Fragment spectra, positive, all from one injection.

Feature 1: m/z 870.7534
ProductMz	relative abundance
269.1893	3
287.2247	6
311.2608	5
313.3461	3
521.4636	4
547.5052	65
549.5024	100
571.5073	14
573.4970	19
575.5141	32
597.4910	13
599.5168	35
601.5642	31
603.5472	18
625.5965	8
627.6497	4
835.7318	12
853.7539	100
Ion formula C55H100NO6+; adduct and structure open. Likely class: Glycerolipids. Elutes at 27.0 min.
Peaks: 549.5024: C39H65O+; 571.5073: C38H67O3+; 853.7539: C55H99NO5+•

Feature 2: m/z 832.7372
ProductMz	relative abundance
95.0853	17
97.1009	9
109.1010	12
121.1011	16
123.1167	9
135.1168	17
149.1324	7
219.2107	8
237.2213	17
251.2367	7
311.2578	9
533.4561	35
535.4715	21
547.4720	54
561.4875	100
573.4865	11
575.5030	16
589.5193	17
Level 3: TG 49:3 | C52H94O6 | [M+NH4]+. Elutes at 26.8 min.
Peaks: 95.0853: C7H11+; 97.1009: C7H13+; 109.1010: C8H13+; 121.1011: C9H13+; 123.1167: C9H15+; 135.1168: C10H15+; 149.1324: C11H17+; 219.2107: C16H27+; 237.2213: C16H29O+; 251.2367: C17H31O+; 311.2578: C19H35O3+; 533.4561: C34H61O4+; 535.4715: C34H63O4+; 547.4720: C35H63O4+; 561.4875: C36H65O4+; 573.4865: C37H65O4+; 575.5030: C37H67O4+; 589.5193: C38H69O4+

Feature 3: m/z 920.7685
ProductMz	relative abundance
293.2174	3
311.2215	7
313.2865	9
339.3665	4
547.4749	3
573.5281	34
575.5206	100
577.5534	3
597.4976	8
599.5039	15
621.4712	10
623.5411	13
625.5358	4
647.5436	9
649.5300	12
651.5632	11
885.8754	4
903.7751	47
Ion formula C59H102NO6+; adduct and structure open. Elutes at 26.9 min.
Peaks: 311.2215: C18H31O4+; 573.5281: C41H67N+•; 575.5206: C41H67O+; 599.5039: C39H67O4+; 623.5411: C42H71O3+; 649.5300: C39H71NO6+•

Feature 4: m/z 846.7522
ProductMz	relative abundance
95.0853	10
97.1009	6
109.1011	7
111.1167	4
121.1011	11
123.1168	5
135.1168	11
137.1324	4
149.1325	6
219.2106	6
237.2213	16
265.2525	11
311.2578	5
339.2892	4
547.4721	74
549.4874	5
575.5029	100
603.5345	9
triacylglycerol; TG 50:3; C53H96O6; [M+NH4]+. Elutes at 27.0 min.
Peaks: 95.0853: C7H11+; 97.1009: C7H13+; 109.1011: C8H13+; 111.1167: C8H15+; 121.1011: C9H13+; 123.1168: C9H15+; 135.1168: C10H15+; 137.1324: C10H17+; 149.1325: C11H17+; 219.2106: C16H27+; 237.2213: C16H29O+; 265.2525: C18H33O+; 311.2578: C19H35O3+; 339.2892: C21H39O3+; 547.4721: C35H63O4+; 549.4874: C35H65O4+; 575.5029: C37H67O4+; 603.5345: C39H71O4+

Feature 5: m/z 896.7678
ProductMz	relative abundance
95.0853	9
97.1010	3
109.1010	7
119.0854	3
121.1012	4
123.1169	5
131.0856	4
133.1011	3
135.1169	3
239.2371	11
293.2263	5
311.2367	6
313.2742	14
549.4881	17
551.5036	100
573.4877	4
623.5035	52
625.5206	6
Level 3: TG 54:6 | C57H98O6 | [M+NH4]+. Elutes at 27.3 min.
Peaks: 95.0853: C7H11+; 109.1010: C8H13+; 121.1012: C9H13+; 123.1169: C9H15+; 239.2371: C16H31O+; 293.2263: C22H29+; 311.2367: C22H31O+; 313.2742: C19H37O3+; 549.4881: C35H65O4+; 551.5036: C35H67O4+; 623.5035: C41H67O4+; 625.5206: C41H69O4+

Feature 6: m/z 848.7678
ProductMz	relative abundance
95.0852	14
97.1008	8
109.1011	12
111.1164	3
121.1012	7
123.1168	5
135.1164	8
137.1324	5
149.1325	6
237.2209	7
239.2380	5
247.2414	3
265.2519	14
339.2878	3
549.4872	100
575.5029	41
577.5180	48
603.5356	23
Lipid: TG 50:2 (C53H98O6, [M+NH4]+). Sum composition; the individual chains are not resolved. Elutes at 27.4 min.
Peaks: 95.0852: C7H11+; 97.1008: C7H13+; 109.1011: C8H13+; 121.1012: C9H13+; 123.1168: C9H15+; 135.1164: C10H15+; 137.1324: C10H17+; 149.1325: C11H17+; 237.2209: C16H29O+; 239.2380: C16H31O+; 265.2519: C18H33O+; 549.4872: C35H65O4+; 575.5029: C37H67O4+; 577.5180: C37H69O4+; 603.5356: C39H71O4+

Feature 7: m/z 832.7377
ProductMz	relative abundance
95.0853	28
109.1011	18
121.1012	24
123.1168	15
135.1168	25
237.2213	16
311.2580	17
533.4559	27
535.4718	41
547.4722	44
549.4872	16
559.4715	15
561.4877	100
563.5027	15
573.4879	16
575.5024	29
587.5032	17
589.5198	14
[M+NH4]+ of TG 49:3, C52H94O6 (rule-based lipid annotation). Elutes at 26.9 min.
Peaks: 95.0853: C7H11+; 109.1011: C8H13+; 121.1012: C9H13+; 123.1168: C9H15+; 135.1168: C10H15+; 237.2213: C16H29O+; 311.2580: C19H35O3+; 533.4559: C34H61O4+; 535.4718: C34H63O4+; 547.4722: C35H63O4+; 549.4872: C35H65O4+; 559.4715: C36H63O4+; 561.4877: C36H65O4+; 563.5027: C36H67O4+; 573.4879: C37H65O4+; 575.5024: C37H67O4+; 587.5032: C38H67O4+; 589.5198: C38H69O4+

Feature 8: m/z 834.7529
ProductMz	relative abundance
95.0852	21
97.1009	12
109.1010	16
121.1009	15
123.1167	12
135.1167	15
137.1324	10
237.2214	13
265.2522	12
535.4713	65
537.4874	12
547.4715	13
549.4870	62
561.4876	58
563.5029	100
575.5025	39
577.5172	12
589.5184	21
Level 3: TG 49:2 | C52H96O6 | [M+NH4]+. Elutes at 27.3 min.
Peaks: 95.0852: C7H11+; 97.1009: C7H13+; 109.1010: C8H13+; 121.1009: C9H13+; 123.1167: C9H15+; 135.1167: C10H15+; 137.1324: C10H17+; 237.2214: C16H29O+; 265.2522: C18H33O+; 535.4713: C34H63O4+; 537.4874: C34H65O4+; 547.4715: C35H63O4+; 549.4870: C35H65O4+; 561.4876: C36H65O4+; 563.5029: C36H67O4+; 575.5025: C37H67O4+; 577.5172: C37H69O4+; 589.5184: C38H69O4+

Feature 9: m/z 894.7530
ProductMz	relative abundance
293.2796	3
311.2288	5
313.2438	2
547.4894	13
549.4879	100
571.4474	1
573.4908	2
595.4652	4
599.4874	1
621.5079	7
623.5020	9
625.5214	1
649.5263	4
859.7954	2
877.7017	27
Likely formula C57H96O6 ([M+NH4]+, ion C57H100NO6+). Elutes at 26.7 min.
Peaks: 547.4894: C39H63O+; 549.4879: C35H65O4+; 621.5079: C38H69O6+; 623.5020: C41H67O4+

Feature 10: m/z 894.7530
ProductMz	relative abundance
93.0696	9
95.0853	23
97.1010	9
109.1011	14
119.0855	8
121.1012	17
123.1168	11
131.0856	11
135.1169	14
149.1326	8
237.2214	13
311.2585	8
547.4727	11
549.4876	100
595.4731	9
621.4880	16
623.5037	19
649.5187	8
Lipid: TG 54:7 (C57H96O6, [M+NH4]+). Elutes at 26.7 min.
Peaks: 93.0696: C7H9+; 95.0853: C7H11+; 97.1010: C7H13+; 109.1011: C8H13+; 119.0855: C9H11+; 121.1012: C9H13+; 123.1168: C9H15+; 131.0856: C10H11+; 135.1169: C10H15+; 149.1326: C11H17+; 237.2214: C16H29O+; 311.2585: C19H35O3+; 547.4727: C35H63O4+; 549.4876: C35H65O4+; 595.4731: C39H63O4+; 621.4880: C41H65O4+; 623.5037: C41H67O4+; 649.5187: C43H69O4+

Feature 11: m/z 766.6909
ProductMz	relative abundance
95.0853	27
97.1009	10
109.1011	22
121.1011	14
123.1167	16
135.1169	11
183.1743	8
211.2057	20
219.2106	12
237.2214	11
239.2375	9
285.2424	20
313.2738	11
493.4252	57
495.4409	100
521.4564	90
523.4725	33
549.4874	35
Lipid: TG 44:1 (C47H88O6, [M+NH4]+). Elutes at 26.6 min.
Peaks: 95.0853: C7H11+; 97.1009: C7H13+; 109.1011: C8H13+; 121.1011: C9H13+; 123.1167: C9H15+; 135.1169: C10H15+; 183.1743: C12H23O+; 211.2057: C14H27O+; 219.2106: C16H27+; 237.2214: C16H29O+; 239.2375: C16H31O+; 285.2424: C17H33O3+; 313.2738: C19H37O3+; 493.4252: C31H57O4+; 495.4409: C31H59O4+; 521.4564: C33H61O4+; 523.4725: C33H63O4+; 549.4874: C35H65O4+

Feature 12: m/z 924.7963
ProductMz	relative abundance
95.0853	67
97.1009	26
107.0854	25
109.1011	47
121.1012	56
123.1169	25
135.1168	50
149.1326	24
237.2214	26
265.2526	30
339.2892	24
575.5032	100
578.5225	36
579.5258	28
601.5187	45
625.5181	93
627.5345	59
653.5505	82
Level 3: TG 56:6 | C59H102O6 | [M+NH4]+. Elutes at 27.3 min.
Peaks: 95.0853: C7H11+; 97.1009: C7H13+; 107.0854: C8H11+; 109.1011: C8H13+; 121.1012: C9H13+; 123.1169: C9H15+; 135.1168: C10H15+; 149.1326: C11H17+; 237.2214: C16H29O+; 265.2526: C18H33O+; 339.2892: C21H39O3+; 575.5032: C37H67O4+; 601.5187: C39H69O4+; 625.5181: C41H69O4+; 627.5345: C41H71O4+; 653.5505: C43H73O4+

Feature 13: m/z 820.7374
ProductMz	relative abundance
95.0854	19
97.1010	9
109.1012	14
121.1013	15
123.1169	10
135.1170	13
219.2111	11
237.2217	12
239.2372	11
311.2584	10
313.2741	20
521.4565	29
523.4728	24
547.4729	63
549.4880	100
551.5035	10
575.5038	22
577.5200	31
Lipid: TG 48:2 (C51H94O6, [M+NH4]+). Elutes at 27.2 min.
Peaks: 95.0854: C7H11+; 97.1010: C7H13+; 109.1012: C8H13+; 121.1013: C9H13+; 123.1169: C9H15+; 135.1170: C10H15+; 219.2111: C16H27+; 237.2217: C16H29O+; 239.2372: C16H31O+; 311.2584: C19H35O3+; 313.2741: C19H37O3+; 521.4565: C33H61O4+; 523.4728: C33H63O4+; 547.4729: C35H63O4+; 549.4880: C35H65O4+; 551.5035: C35H67O4+; 575.5038: C37H67O4+; 577.5200: C37H69O4+

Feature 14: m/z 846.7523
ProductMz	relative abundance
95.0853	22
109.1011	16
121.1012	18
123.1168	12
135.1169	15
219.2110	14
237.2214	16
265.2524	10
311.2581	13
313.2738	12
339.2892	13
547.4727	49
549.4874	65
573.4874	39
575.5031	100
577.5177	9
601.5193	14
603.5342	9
triacylglycerol; TG 50:3; C53H96O6; [M+NH4]+. Elutes at 27.2 min.
Peaks: 95.0853: C7H11+; 109.1011: C8H13+; 121.1012: C9H13+; 123.1168: C9H15+; 135.1169: C10H15+; 219.2110: C16H27+; 237.2214: C16H29O+; 265.2524: C18H33O+; 311.2581: C19H35O3+; 313.2738: C19H37O3+; 339.2892: C21H39O3+; 547.4727: C35H63O4+; 549.4874: C35H65O4+; 573.4874: C37H65O4+; 575.5031: C37H67O4+; 577.5177: C37H69O4+; 601.5193: C39H69O4+; 603.5342: C39H71O4+

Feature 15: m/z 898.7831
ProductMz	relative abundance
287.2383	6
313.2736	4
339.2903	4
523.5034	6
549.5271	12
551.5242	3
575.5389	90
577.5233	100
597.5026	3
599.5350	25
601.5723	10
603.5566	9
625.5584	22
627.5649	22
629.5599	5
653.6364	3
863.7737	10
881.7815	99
Ion formula C57H104NO6+; adduct and structure open. Elutes at 27.5 min.
Peaks: 287.2383: C20H31O+; 549.5271: C39H67N+•; 575.5389: C38H71O3+; 577.5233: C40H67NO+•; 603.5566: C36H75O6+; 863.7737: C57H101NO4+•; 881.7815: C57H103NO5+•

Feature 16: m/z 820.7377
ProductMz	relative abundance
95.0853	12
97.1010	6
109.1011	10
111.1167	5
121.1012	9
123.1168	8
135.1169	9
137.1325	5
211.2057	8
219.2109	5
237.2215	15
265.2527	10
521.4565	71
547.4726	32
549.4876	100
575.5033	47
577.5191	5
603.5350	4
Level 3: TG 48:2 | C51H94O6 | [M+NH4]+. Elutes at 27.0 min.
Peaks: 95.0853: C7H11+; 97.1010: C7H13+; 109.1011: C8H13+; 111.1167: C8H15+; 121.1012: C9H13+; 123.1168: C9H15+; 135.1169: C10H15+; 137.1325: C10H17+; 211.2057: C14H27O+; 219.2109: C16H27+; 237.2215: C16H29O+; 265.2527: C18H33O+; 521.4565: C33H61O4+; 547.4726: C35H63O4+; 549.4876: C35H65O4+; 575.5033: C37H67O4+; 577.5191: C37H69O4+; 603.5350: C39H71O4+

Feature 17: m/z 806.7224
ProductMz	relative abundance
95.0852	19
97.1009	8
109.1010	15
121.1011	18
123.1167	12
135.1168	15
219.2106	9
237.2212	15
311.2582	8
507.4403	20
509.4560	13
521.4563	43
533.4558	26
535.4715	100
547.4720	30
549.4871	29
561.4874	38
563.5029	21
Lipid: TG 47:2 (C50H92O6, [M+NH4]+). Sum composition; the individual chains are not resolved. Elutes at 26.9 min.
Peaks: 95.0852: C7H11+; 97.1009: C7H13+; 109.1010: C8H13+; 121.1011: C9H13+; 123.1167: C9H15+; 135.1168: C10H15+; 219.2106: C16H27+; 237.2212: C16H29O+; 311.2582: C19H35O3+; 507.4403: C32H59O4+; 509.4560: C32H61O4+; 521.4563: C33H61O4+; 533.4558: C34H61O4+; 535.4715: C34H63O4+; 547.4720: C35H63O4+; 549.4871: C35H65O4+; 561.4874: C36H65O4+; 563.5029: C36H67O4+

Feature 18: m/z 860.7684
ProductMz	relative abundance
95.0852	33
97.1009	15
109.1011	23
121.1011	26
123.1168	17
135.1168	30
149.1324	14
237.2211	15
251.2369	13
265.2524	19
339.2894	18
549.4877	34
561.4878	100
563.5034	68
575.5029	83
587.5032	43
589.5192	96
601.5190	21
Lipid: TG 51:3 (C54H98O6, [M+NH4]+). Elutes at 27.4 min.
Peaks: 95.0852: C7H11+; 97.1009: C7H13+; 109.1011: C8H13+; 121.1011: C9H13+; 123.1168: C9H15+; 135.1168: C10H15+; 149.1324: C11H17+; 237.2211: C16H29O+; 251.2369: C17H31O+; 265.2524: C18H33O+; 339.2894: C21H39O3+; 549.4877: C35H65O4+; 561.4878: C36H65O4+; 563.5034: C36H67O4+; 575.5029: C37H67O4+; 587.5032: C38H67O4+; 589.5192: C38H69O4+; 601.5190: C39H69O4+

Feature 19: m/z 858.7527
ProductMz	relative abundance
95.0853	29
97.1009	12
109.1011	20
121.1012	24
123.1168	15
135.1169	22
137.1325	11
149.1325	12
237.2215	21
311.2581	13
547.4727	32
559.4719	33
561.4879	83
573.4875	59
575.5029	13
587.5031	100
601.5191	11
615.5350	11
triacylglycerol; TG 51:4; C54H96O6; [M+NH4]+. Elutes at 26.9 min.
Peaks: 95.0853: C7H11+; 97.1009: C7H13+; 109.1011: C8H13+; 121.1012: C9H13+; 123.1168: C9H15+; 135.1169: C10H15+; 137.1325: C10H17+; 149.1325: C11H17+; 237.2215: C16H29O+; 311.2581: C19H35O3+; 547.4727: C35H63O4+; 559.4719: C36H63O4+; 561.4879: C36H65O4+; 573.4875: C37H65O4+; 575.5029: C37H67O4+; 587.5031: C38H67O4+; 601.5191: C39H69O4+; 615.5350: C40H71O4+

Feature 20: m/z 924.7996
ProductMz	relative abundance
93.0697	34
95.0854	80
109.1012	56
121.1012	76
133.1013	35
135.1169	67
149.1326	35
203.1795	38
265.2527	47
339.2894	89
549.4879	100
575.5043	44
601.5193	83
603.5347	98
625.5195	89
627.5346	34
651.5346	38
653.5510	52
Level 3: TG 56:6 | C59H102O6 | [M+NH4]+. Elutes at 27.4 min.
Peaks: 93.0697: C7H9+; 95.0854: C7H11+; 109.1012: C8H13+; 121.1012: C9H13+; 133.1013: C10H13+; 135.1169: C10H15+; 149.1326: C11H17+; 203.1795: C15H23+; 265.2527: C18H33O+; 339.2894: C21H39O3+; 549.4879: C35H65O4+; 575.5043: C37H67O4+; 601.5193: C39H69O4+; 603.5347: C39H71O4+; 625.5195: C41H69O4+; 627.5346: C41H71O4+; 651.5346: C43H71O4+; 653.5510: C43H73O4+

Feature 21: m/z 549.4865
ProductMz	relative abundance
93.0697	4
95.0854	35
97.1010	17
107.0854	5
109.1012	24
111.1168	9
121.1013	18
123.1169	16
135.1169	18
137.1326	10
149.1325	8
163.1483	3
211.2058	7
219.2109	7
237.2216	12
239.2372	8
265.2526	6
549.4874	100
Ion formula C35H65O4+; adduct and structure open. Elutes at 27.0 min.
Peaks: 93.0697: C7H9+; 95.0854: C7H11+; 97.1010: C7H13+; 107.0854: C8H11+; 109.1012: C8H13+; 111.1168: C8H15+; 121.1013: C9H13+; 123.1169: C9H15+; 135.1169: C10H15+; 137.1326: C10H17+; 149.1325: C11H17+; 163.1483: C12H19+; 211.2058: C14H27O+; 219.2109: C16H27+; 237.2216: C16H29O+; 239.2372: C16H31O+; 265.2526: C18H33O+; 549.4874: C35H65O4+ precursor

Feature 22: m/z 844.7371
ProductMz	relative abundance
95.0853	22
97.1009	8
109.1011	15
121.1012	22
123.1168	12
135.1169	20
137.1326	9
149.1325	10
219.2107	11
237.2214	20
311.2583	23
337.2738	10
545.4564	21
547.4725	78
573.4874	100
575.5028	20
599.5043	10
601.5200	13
[M+NH4]+ of TG 50:4, C53H94O6 (rule-based lipid annotation). Elutes at 26.7 min.
Peaks: 95.0853: C7H11+; 97.1009: C7H13+; 109.1011: C8H13+; 121.1012: C9H13+; 123.1168: C9H15+; 135.1169: C10H15+; 137.1326: C10H17+; 149.1325: C11H17+; 219.2107: C16H27+; 237.2214: C16H29O+; 311.2583: C19H35O3+; 337.2738: C21H37O3+; 545.4564: C35H61O4+; 547.4725: C35H63O4+; 573.4874: C37H65O4+; 575.5028: C37H67O4+; 599.5043: C39H67O4+; 601.5200: C39H69O4+

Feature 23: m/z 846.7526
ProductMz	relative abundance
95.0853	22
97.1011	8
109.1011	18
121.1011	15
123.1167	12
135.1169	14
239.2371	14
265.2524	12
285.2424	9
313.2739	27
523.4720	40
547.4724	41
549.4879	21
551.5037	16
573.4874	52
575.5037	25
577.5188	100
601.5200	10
triacylglycerol; TG 50:3; C53H96O6; [M+NH4]+. Elutes at 27.4 min.
Peaks: 95.0853: C7H11+; 97.1011: C7H13+; 109.1011: C8H13+; 121.1011: C9H13+; 123.1167: C9H15+; 135.1169: C10H15+; 239.2371: C16H31O+; 265.2524: C18H33O+; 285.2424: C17H33O3+; 313.2739: C19H37O3+; 523.4720: C33H63O4+; 547.4724: C35H63O4+; 549.4879: C35H65O4+; 551.5037: C35H67O4+; 573.4874: C37H65O4+; 575.5037: C37H67O4+; 577.5188: C37H69O4+; 601.5200: C39H69O4+

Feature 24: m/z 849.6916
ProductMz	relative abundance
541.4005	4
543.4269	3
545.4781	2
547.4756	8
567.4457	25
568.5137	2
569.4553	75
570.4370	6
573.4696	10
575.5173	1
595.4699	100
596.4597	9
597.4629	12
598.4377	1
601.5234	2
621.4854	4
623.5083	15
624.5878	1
Ion formula probably C53H94NaO6+. Elutes at 26.6 min.
Peaks: 621.4854: C39H66NaO4+

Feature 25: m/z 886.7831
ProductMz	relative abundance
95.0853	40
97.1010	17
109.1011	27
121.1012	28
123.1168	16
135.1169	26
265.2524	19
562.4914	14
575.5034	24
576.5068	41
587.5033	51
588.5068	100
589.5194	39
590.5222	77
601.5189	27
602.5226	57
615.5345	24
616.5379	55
triacylglycerol; TG 53:4; C56H100O6; [M+NH4]+. Elutes at 27.3 min.
Peaks: 95.0853: C7H11+; 97.1010: C7H13+; 109.1011: C8H13+; 121.1012: C9H13+; 123.1168: C9H15+; 135.1169: C10H15+; 265.2524: C18H33O+; 575.5034: C37H67O4+; 587.5033: C38H67O4+; 589.5194: C38H69O4+; 601.5189: C39H69O4+; 615.5345: C40H71O4+

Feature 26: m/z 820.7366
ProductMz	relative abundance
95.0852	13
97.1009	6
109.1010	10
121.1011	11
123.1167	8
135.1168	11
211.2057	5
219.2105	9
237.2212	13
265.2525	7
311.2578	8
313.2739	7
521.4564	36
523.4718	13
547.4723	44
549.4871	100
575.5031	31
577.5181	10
[M+NH4]+ of TG 48:2, C51H94O6 (rule-based lipid annotation). Sum composition; the individual chains are not resolved. Elutes at 27.1 min.
Peaks: 95.0852: C7H11+; 97.1009: C7H13+; 109.1010: C8H13+; 121.1011: C9H13+; 123.1167: C9H15+; 135.1168: C10H15+; 211.2057: C14H27O+; 219.2105: C16H27+; 237.2212: C16H29O+; 265.2525: C18H33O+; 311.2578: C19H35O3+; 313.2739: C19H37O3+; 521.4564: C33H61O4+; 523.4718: C33H63O4+; 547.4723: C35H63O4+; 549.4871: C35H65O4+; 575.5031: C37H67O4+; 577.5181: C37H69O4+

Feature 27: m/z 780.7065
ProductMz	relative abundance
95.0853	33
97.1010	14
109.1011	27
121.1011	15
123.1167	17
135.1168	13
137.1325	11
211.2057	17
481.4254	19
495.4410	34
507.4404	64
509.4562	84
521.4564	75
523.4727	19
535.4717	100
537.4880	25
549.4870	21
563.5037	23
triacylglycerol; TG 45:1; C48H90O6; [M+NH4]+. Elutes at 26.8 min.
Peaks: 95.0853: C7H11+; 97.1010: C7H13+; 109.1011: C8H13+; 121.1011: C9H13+; 123.1167: C9H15+; 135.1168: C10H15+; 137.1325: C10H17+; 211.2057: C14H27O+; 481.4254: C30H57O4+; 495.4410: C31H59O4+; 507.4404: C32H59O4+; 509.4562: C32H61O4+; 521.4564: C33H61O4+; 523.4727: C33H63O4+; 535.4717: C34H63O4+; 537.4880: C34H65O4+; 549.4870: C35H65O4+; 563.5037: C36H67O4+

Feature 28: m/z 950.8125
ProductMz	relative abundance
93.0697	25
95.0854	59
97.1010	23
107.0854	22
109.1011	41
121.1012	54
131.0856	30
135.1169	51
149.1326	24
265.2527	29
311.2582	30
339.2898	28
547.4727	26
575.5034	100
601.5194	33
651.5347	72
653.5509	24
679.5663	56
Lipid: TG 58:7 (C61H104O6, [M+NH4]+). Sum composition; the individual chains are not resolved. Elutes at 27.4 min.
Peaks: 93.0697: C7H9+; 95.0854: C7H11+; 97.1010: C7H13+; 107.0854: C8H11+; 109.1011: C8H13+; 121.1012: C9H13+; 131.0856: C10H11+; 135.1169: C10H15+; 149.1326: C11H17+; 265.2527: C18H33O+; 311.2582: C19H35O3+; 339.2898: C21H39O3+; 547.4727: C35H63O4+; 575.5034: C37H67O4+; 601.5194: C39H69O4+; 651.5347: C43H71O4+; 653.5509: C43H73O4+; 679.5663: C45H75O4+

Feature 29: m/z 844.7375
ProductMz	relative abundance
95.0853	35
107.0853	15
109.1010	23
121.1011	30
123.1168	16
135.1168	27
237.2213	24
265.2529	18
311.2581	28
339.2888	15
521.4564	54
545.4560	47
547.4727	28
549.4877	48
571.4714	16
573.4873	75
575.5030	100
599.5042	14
triacylglycerol; TG 50:4; C53H94O6; [M+NH4]+. Elutes at 26.8 min.
Peaks: 95.0853: C7H11+; 107.0853: C8H11+; 109.1010: C8H13+; 121.1011: C9H13+; 123.1168: C9H15+; 135.1168: C10H15+; 237.2213: C16H29O+; 265.2529: C18H33O+; 311.2581: C19H35O3+; 339.2888: C21H39O3+; 521.4564: C33H61O4+; 545.4560: C35H61O4+; 547.4727: C35H63O4+; 549.4877: C35H65O4+; 571.4714: C37H63O4+; 573.4873: C37H65O4+; 575.5030: C37H67O4+; 599.5042: C39H67O4+

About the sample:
Organism: Homo sapiens
Instrument: LTQ Orbitrap Velos
Sample metadata: strain: Huh7 cell line; treatment: mock infection; method: positive ion mode lipidomics, LC-MS/MS; material: cultured cells (lipid extract); time: 48 h post infection
Data set: A global lipid map defines a network essential for Zika virus replication
